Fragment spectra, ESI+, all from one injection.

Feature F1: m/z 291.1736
(70.065, 100) C4H8N+|(132.084, 79) C6H14NS+|(112.087, 56)|(84.081, 30) C5H10N+|(291.174, 14) precursor|(133.088, 5)|(71.069, 4)|(98.096, 4)|(86.096, 3)|(113.090, 3)|(72.081, 3)|(274.201, 2)|(61.011, 2)
Assignment: Ion C13H27N2O3S+, likely [M+H]+ of C13H26N2O3S; structure open. Likely class: Carboxylic acids and derivatives. Estimated probability 0.96. tR 111 s.

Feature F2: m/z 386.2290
(386.228, 100) precursor|(110.071, 42) C5H8N3+|(340.223, 22) C17H30N3O4+ (CH2O2 lost)|(156.077, 18) C6H10N3O2+|(95.060, 7) C5H7N2+|(112.087, 6) C5H10N3+|(341.229, 5)|(84.081, 3)|(70.065, 3)|(86.096, 2)|(83.060, 2) C4H7N2+|(111.075, 2)|(342.239, 2) C17H32N3O4+ (CO2 lost)|(116.070, 2)|(113.071, 2)|(129.102, 1)|(72.081, 1)|(157.081, 1)|(136.076, 1)|(152.071, 1)|(97.065, 1)|(84.044, 1)
Assignment: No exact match. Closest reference: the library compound, CCCCCC(C)NC(Cc1cnc[nH]1)C(=O)O ([M+H]+ 254.1863), shifted by +132.0423 (+C5H8O4). Formula C18H31N3O6, [M+H]+. The link is tentative. tR 92 s.

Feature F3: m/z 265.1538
(120.081, 100) C8H10N+|(122.071, 13)|(265.155, 11) precursor|(86.097, 10) C5H12N+|(121.084, 9)|(72.081, 8) C4H10N+|(84.081, 8) C5H10N+|(70.065, 5) C4H8N+|(166.047, 4)|(247.071, 4)|(144.048, 4)|(129.102, 3) C6H13N2O+|(219.149, 3) C13H19N2O+ (CH2O2 lost)|(194.050, 3)|(116.070, 3)|(130.086, 2)|(118.086, 2) C5H12NO2+
Assignment: Level 3: C14H20N2O3 | [M+H]+ | Phenylalanylvaline or isomer | CC(C)C(NC(=O)C(N)Cc1ccccc1)C(=O)O. (Organic acids and derivatives / Carboxylic acids and derivatives). tR 90 s.

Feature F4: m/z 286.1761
(116.071, 100) C5H10NO2+|(112.076, 73) C6H10NO+|(86.096, 47) C5H12N+|(70.065, 38) C4H8N+|(143.118, 33) C7H15N2O+|(286.176, 27) precursor|(84.081, 20) C5H10N+|(142.123, 20) C8H16NO+|(72.081, 12) C4H10N+|(127.087, 11) C6H11N2O+|(128.071, 8) C6H10NO2+|(129.102, 8) C6H13N2O+|(155.081, 7) C7H11N2O2+|(75.056, 6) C2H7N2O+|(155.045, 6) C6H7N2O3+|(110.071, 5) C5H8N3+|(144.102, 4) C7H14NO2+|(132.102, 4) C6H14NO2+|(268.165, 4) C13H22N3O3+ (H2O lost)|(74.060, 4) C3H8NO+|(113.079, 4)|(171.113, 4) C8H15N2O2+|(117.074, 4)|(126.092, 4)|(84.044, 4)|(130.086, 3)|(86.060, 3)
Assignment: Ion C13H24N3O4+, likely [M+H]+ of C13H23N3O4; structure open. Likely class: Carboxylic acids and derivatives. Estimated probability 0.98. tR 88 s.
Chance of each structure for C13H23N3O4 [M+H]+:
  Gly-Ile-Pro, CCC(C)C(NC(=O)CN)C(=O)N1CCCC1C(=O)O 39%
  not listed 61%

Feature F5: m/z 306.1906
(306.191, 100) precursor|(246.170, 72) C12H24NO4+ (C2H4O2 lost)|(228.159, 64) C12H22NO3+ (C2H6O3 lost)|(86.097, 56) C5H12N+|(84.081, 55) C5H10N+|(70.065, 52) C4H8N+|(210.149, 31) C12H20NO2+ (C2H8O4 lost)|(252.158, 25) C14H22NO3+ (3 H2O lost)|(72.081, 24) C4H10N+|(116.071, 21) C5H10NO2+|(132.065, 18) C5H10NO3+|(120.081, 18) C8H10N+|(129.102, 15)|(270.170, 15) C14H24NO4+ (2 H2O lost)|(97.065, 15) C6H9O+|(161.107, 15)|(136.076, 13) C8H10NO+|(144.066, 13) C6H10NO3+|(62.060, 13) C2H8NO+|(188.071, 12)|(110.071, 12)|(72.045, 12) C3H6NO+|(288.180, 11) C14H26NO5+ (H2O lost)|(118.050, 11) C4H8NO3+|(69.070, 11) C5H9+|(130.087, 10) C6H12NO2+|(180.102, 10)|(229.163, 9)|(247.174, 9)|(84.045, 9) C4H6NO+|(269.189, 9)|(234.124, 9) C14H18O3+•|(166.087, 8) C9H12NO2+|(81.070, 8) C6H9+|(235.133, 7) C14H19O3+ (H9NO3 lost)|(109.065, 7) C7H9O+
Assignment: Ion C14H28NO6+, likely [M+H]+ of C14H27NO6; structure open. Estimated probability 0.87. tR 111 s.

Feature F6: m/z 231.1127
(158.096, 100) C11H12N+ (C2H3NO2 lost)|(214.086, 31) C13H12NO2+ (NH3 lost)|(188.070, 31) C11H10NO2+ (C2H5N lost)|(231.113, 20) precursor|(168.081, 18) C12H10N+ (CH5NO2 lost)|(130.065, 17) C9H8N+ indolylmethyl (quinolinium)|(159.100, 13)|(146.060, 11) C9H8NO+ (C4H7NO lost)|(72.081, 10)|(144.081, 8) C10H10N+ (C3H5NO2 lost)|(74.024, 7) C2H4NO2+|(154.065, 7) C11H8N+ (C2H7NO2 lost)|(215.090, 6)|(132.102, 5)|(189.074, 5)|(86.096, 4)|(111.044, 4)|(84.081, 3)|(169.085, 3)|(157.088, 3)|(102.055, 3) C4H8NO2+|(83.049, 2)|(70.065, 2)|(143.073, 2)|(196.076, 2) C13H10NO+ (H2O + NH3 lost)|(170.096, 2) C12H12N+ (CH3NO2 lost)|(185.108, 2) C12H13N2+ (CH2O2 lost)
Assignment: [M+H]+ of Tetrahydroharman-3-carboxylic acid (C13H14N2O2); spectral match. CC1NC(C(=O)O)Cc2c1[nH]c1ccccc21. Compound class: Alkaloids and derivatives > Harmala alkaloids. tR 102 s.

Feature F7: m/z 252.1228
(86.060, 100) C4H8NO+|(107.049, 34) C7H7O+|(104.071, 19) C4H10NO2+|(84.081, 15) C5H10N+|(120.081, 14) C8H10N+|(104.107, 11) C5H14NO+|(86.096, 10) C5H12N+|(87.044, 7) C4H7O2+|(70.065, 6) C4H8N+|(72.081, 6) C4H10N+|(56.965, 5)|(252.122, 5) precursor|(129.102, 5)|(206.153, 4)|(121.065, 4) C8H9O+|(110.071, 4)|(81.070, 4)|(181.088, 4)|(189.043, 3)|(235.133, 3)|(105.070, 3)|(93.070, 3)|(91.054, 3)|(108.052, 3)|(165.055, 3)|(193.122, 3)|(107.085, 3)|(131.086, 3)|(123.044, 3)|(97.065, 3)|(217.122, 3)|(116.070, 3)|(132.102, 3)|(69.070, 3)|(135.080, 3)|(130.086, 3)
Assignment: Ion C13H18NO4+, likely [M+H]+ of C13H17NO4; structure open. Likely class: Carboxylic acids and derivatives. Estimated probability 0.98. tR 109 s.
Chance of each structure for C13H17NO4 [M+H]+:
  O=C(O)CCCNC(=O)CCc1ccc(O)cc1 (in silico) 17%
  not listed 83%

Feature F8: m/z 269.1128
(205.097, 100) C11H13N2O2+ (CH2O2 + H2O lost)|(178.086, 83) C10H12NO2+ (C2H5NO3 lost)|(134.096, 67) C9H12N+|(161.107, 41) C10H13N2+|(269.113, 17) precursor|(84.081, 14) C5H10N+|(197.128, 13) C10H17N2O2+ (C2O3 lost)|(223.108, 12) C11H15N2O3+ (CH2O2 lost)|(206.100, 12)|(179.090, 9)|(135.100, 7)|(130.086, 6) C6H12NO2+|(86.096, 6) C5H12N+|(162.111, 6)|(179.117, 4) C10H15N2O+ (C2H2O4 lost)|(225.123, 4) C11H17N2O3+ (CO2 lost)|(70.065, 4)|(162.092, 3)|(72.081, 2)|(87.055, 2)|(191.070, 2)|(115.050, 2)|(160.076, 2)|(82.065, 2)
Assignment: Ion C12H17N2O5+, likely [M+H]+ of C12H16N2O5; structure open. Likely class: Carboxylic acids and derivatives. Estimated probability 0.99. tR 99 s.
Chance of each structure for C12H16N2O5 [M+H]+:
  NC(CCCCn1c(C=O)ccc1C(=O)O)C(=O)O (in silico) 18%
  not listed 82%

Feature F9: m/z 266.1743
(266.175, 100) precursor|(72.081, 34) C4H10N+|(86.096, 22) C5H12N+|(120.081, 20) C8H10N+|(84.081, 19) C5H10N+|(180.102, 12) C10H14NO2+ (C5H10O lost)|(204.139, 12) C13H18NO+ (C2H6O2 lost)|(137.059, 12) C8H9O2+|(122.071, 11)|(107.085, 11) C8H11+|(163.039, 10)|(129.102, 9)|(70.065, 8) C4H8N+|(191.106, 7) C12H15O2+ (C3H9NO lost)|(95.049, 7) C6H7O+|(69.070, 5) C5H9+|(249.148, 5) C15H21O3+ (NH3 lost)|(94.065, 5) C6H8N+|(95.085, 5) C7H11+|(224.128, 5) C12H18NO3+ (C3H6 lost)|(136.076, 5) C8H10NO+|(81.070, 4) C6H9+|(203.143, 4) C14H19O+ (CH5NO2 lost)|(116.071, 4) C5H10NO2+|(231.138, 4) C15H19O2+ (H2O + NH3 lost)|(119.085, 4) C9H11+|(207.113, 4)|(121.101, 4)|(83.049, 4) C5H7O+|(109.065, 4) C7H9O+|(125.060, 4) C7H9O2+|(145.101, 4) C11H13+|(110.071, 4)|(60.045, 3) C2H6NO+|(105.070, 3) C8H9+|(177.054, 3)
Assignment: Composition C15H24NO3+; not identified further. Estimated probability 0.99. tR 114 s.

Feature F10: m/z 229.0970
(229.097, 100) precursor|(183.092, 78) C12H11N2+ (CH2O2 lost)|(184.095, 11)|(84.081, 7)|(86.097, 7)|(70.065, 6) C4H8N+|(72.081, 5)|(129.102, 4)|(188.070, 4) C11H10NO2+ (C2H3N lost)|(116.070, 4)|(133.102, 3)|(107.049, 3) C7H7O+|(131.049, 3) C9H7O+ (C4H6N2O lost)|(146.060, 3)|(105.070, 2)|(127.032, 2)|(135.044, 2)|(165.091, 2)|(81.070, 2)|(165.055, 2)|(184.042, 2)|(69.070, 2)
Assignment: Tentative composition C13H13N2O2+. Estimated probability 0.76. tR 113 s.
Chance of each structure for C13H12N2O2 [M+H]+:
  CC1=NC(C(=O)O)Cc2c1[nH]c1ccccc21 32%
  not listed 68%

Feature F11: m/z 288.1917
(129.102, 100) C6H13N2O+|(72.081, 39) C4H10N+|(86.097, 33) C5H12N+|(157.097, 24) C7H13N2O2+|(132.102, 18) C6H14NO2+|(84.081, 9) C5H10N+|(130.106, 8)|(70.065, 6) C4H8N+|(140.071, 6) C7H10NO2+|(143.118, 5) C7H15N2O+|(128.107, 4) C7H14NO+|(148.075, 4) C9H10NO+|(116.071, 4) C5H10NO2+|(229.097, 4)|(189.124, 3)|(288.195, 3) precursor|(146.060, 3)|(122.060, 3)|(158.098, 3)|(269.189, 3)|(242.175, 3)|(156.081, 2)|(130.122, 2)|(93.070, 2)|(243.168, 2)|(88.040, 2)|(120.081, 2)|(69.070, 2)|(145.101, 2)|(130.065, 2)
Assignment: Ion C13H26N3O4+, likely [M+H]+ of C13H25N3O4; structure open. Likely class: Carboxylic acids and derivatives. Estimated probability 0.96. tR 109 s.
Chance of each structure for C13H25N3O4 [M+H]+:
  Gly-Val-Leu, CC(C)CC(NC(=O)C(NC(=O)CN)C(C)C)C(=O)O 32%
  Gly-Val-Ile, CCC(C)C(NC(=O)C(NC(=O)CN)C(C)C)C(=O)O 7%
  not listed 61%

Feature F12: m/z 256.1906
(256.190, 100) precursor|(238.180, 13) C14H24NO2+ (H2O lost)|(220.169, 6) C14H22NO+ (2 H2O lost)|(239.183, 2)|(221.173, 1)|(96.081, 1) C6H10N+|(84.081, 1) C5H10N+|(70.065, 1)
Assignment: Ion C14H26NO3+, likely [M+H]+ of C14H25NO3; structure open. Estimated probability 0.89. tR 105 s.

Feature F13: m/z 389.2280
(84.081, 100) C5H10N+|(128.070, 71) C6H10NO2+|(130.086, 53) C6H12NO2+|(203.102, 50) C8H15N2O4+|(389.228, 37) precursor|(142.086, 27) C7H12NO2+|(98.096, 22) C6H12N+|(70.065, 12) C4H8N+|(86.096, 12) C5H12N+|(82.065, 11) C5H8N+|(147.113, 7) C6H15N2O2+|(72.081, 6) C4H10N+|(85.084, 6)|(129.102, 5) C6H13N2O+|(186.075, 5) C8H12NO4+|(343.223, 5) C17H31N2O5+ (CH2O2 lost)|(129.074, 5)|(116.071, 4) C5H10NO2+|(110.071, 4)|(204.106, 4)|(120.080, 4)|(96.081, 4)|(84.044, 3)|(114.092, 3)|(131.090, 3)|(371.216, 3)|(113.107, 3)|(140.071, 3)|(102.055, 2)|(56.050, 2)
Assignment: Ion C18H33N2O7+, likely [M+H]+ of C18H32N2O7; structure open. Likely class: Carboxylic acids and derivatives. Estimated probability 0.95. tR 97 s.

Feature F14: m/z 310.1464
(310.146, 100) precursor|(146.027, 71) C5H8NO2S+|(100.021, 14) C4H6NS+|(105.000, 4) C3H5O2S+|(147.031, 4)|(264.141, 2)
Assignment: Level 4: C16H23NO3S | [M+H]+. tR 100 s.

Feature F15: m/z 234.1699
(174.149, 100) C9H20NO2+ (C2H4O2 lost)|(156.138, 83) C9H18NO+ (C2H6O3 lost)|(234.170, 74) precursor|(84.081, 41) C5H10N+|(144.081, 35)|(86.097, 35) C5H12N+|(216.160, 34) C11H22NO3+ (H2O lost)|(84.960, 32)|(132.065, 23) C5H10NO3+|(62.060, 21) C2H8NO+|(70.065, 18) C4H8N+|(129.102, 14)|(72.081, 14) C4H10N+|(95.085, 12) C7H11+|(69.070, 10) C5H9+|(120.081, 10) C8H10N+|(56.965, 9)|(175.152, 9)|(153.091, 9) C9H13O2+ (C2H11NO2 lost)|(74.060, 8) C3H8NO+|(107.086, 8) C8H11+|(110.071, 8)|(157.142, 8)|(215.082, 8)|(93.070, 7) C7H9+|(179.108, 7)|(145.084, 7)|(112.112, 7) C7H14N+|(102.970, 7)|(135.080, 6) C9H11O+ (C2H13NO3 lost)|(72.045, 4) C3H6NO+|(217.123, 4)|(56.050, 4)|(217.162, 4)|(130.086, 4)|(181.086, 4)
Assignment: Composition C11H24NO4+; not identified further. Estimated probability 0.99. tR 103 s.

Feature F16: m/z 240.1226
(240.123, 100) precursor|(194.117, 66) C11H16NO2+ (CH2O2 lost)|(175.123, 9)|(126.055, 9) C6H8NO2+|(195.121, 9)|(197.044, 7)|(84.081, 7) C5H10N+|(211.144, 6)|(148.112, 5) C10H14N+ (C2H4O4 lost)|(222.112, 5) C12H16NO3+ (H2O lost)|(221.129, 4)|(163.075, 4) C10H11O2+ (C2H7NO2 lost)|(194.081, 4) C10H12NO3+ (C2H6O lost)|(197.092, 3)|(111.044, 3) C6H7O2+|(86.096, 3)|(195.149, 2)|(82.065, 2)|(70.065, 2)|(69.070, 2)|(177.091, 2)|(205.086, 2)|(130.086, 2)|(176.126, 2)|(110.071, 1)|(72.081, 1)|(187.075, 1)|(123.044, 1)|(93.070, 1)
Assignment: Ion C12H18NO4+, likely [M+H]+ of C12H17NO4; structure open. Likely class: Carboxylic acids and derivatives. Estimated probability 0.97. tR 115 s.

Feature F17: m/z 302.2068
(143.118, 100) C7H15N2O+|(72.081, 71) C4H10N+|(285.123, 51)|(86.096, 47) C5H12N+|(195.091, 37)|(171.113, 35) C8H15N2O2+|(157.134, 18) C8H17N2O+|(84.081, 13) C5H10N+|(70.065, 10) C4H8N+|(185.128, 8) C9H17N2O2+|(132.102, 8) C6H14NO2+|(144.121, 8)|(116.070, 5) C5H10NO2+|(129.102, 4) C6H13N2O+|(106.065, 4) C7H8N+|(207.091, 4)|(172.117, 4)|(144.103, 4)|(231.170, 4)|(110.071, 3)|(130.086, 3)|(84.044, 3)|(73.084, 3)|(249.148, 3)|(120.081, 2)|(118.086, 2)|(55.055, 2)|(136.076, 2)|(225.102, 2)|(87.100, 2)|(100.076, 2)|(267.113, 2)|(189.124, 2)|(121.065, 2)
Assignment: Ion C14H28N3O4+, likely [M+H]+ of C14H27N3O4; structure open. Estimated probability 0.96. tR 108 s.
Chance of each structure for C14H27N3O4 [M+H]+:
  Ala-Val-Ile, CCC(C)C(NC(=O)C(NC(=O)C(C)N)C(C)C)C(=O)O 17%
  Ala-Val-Leu, CC(C)CC(NC(=O)C(NC(=O)C(C)N)C(C)C)C(=O)O 12%
  not listed 71%

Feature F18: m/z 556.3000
(213.123, 100) C10H17N2O3+|(70.065, 50) C4H8N+|(72.081, 30) C4H10N+|(116.071, 20) C5H10NO2+|(209.092, 12) C10H13N2O3+|(74.060, 12) C3H8NO+|(227.102, 11) C10H15N2O4+|(214.126, 10)|(86.096, 9) C5H12N+|(84.081, 8) C5H10N+|(326.171, 6) C15H24N3O5+|(126.055, 6) C6H8NO2+|(129.102, 5) C6H13N2O+|(110.071, 5) C5H8N3+|(84.045, 5) C4H6NO+|(159.113, 4)|(215.139, 3)|(173.129, 3)|(130.050, 3)|(167.082, 3)|(86.060, 3)|(344.181, 3)|(191.070, 2)
Assignment: Ion C25H42N5O9+, likely [M+H]+ of C25H41N5O9; structure open. Likely class: Polypeptides. Estimated probability 0.99. tR 110 s.
Chance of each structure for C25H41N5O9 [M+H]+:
  CC(=O)NC(C(=O)NC(C(=O)NC(C(=O)N1CCCC1C(=O)N1CCCC1C(=O)O)C(C)C)C(C)O)C(C)O (in silico) 20%
  not listed 80%

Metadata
Organism or sample type: Mus musculus
Instrument: Q Exactive
Study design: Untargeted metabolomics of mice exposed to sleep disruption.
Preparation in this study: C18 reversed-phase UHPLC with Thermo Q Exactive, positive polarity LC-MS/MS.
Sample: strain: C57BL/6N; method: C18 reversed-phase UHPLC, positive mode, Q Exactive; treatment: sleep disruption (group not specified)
Project: ONR MouseStudy
Tags: Sleep disruption
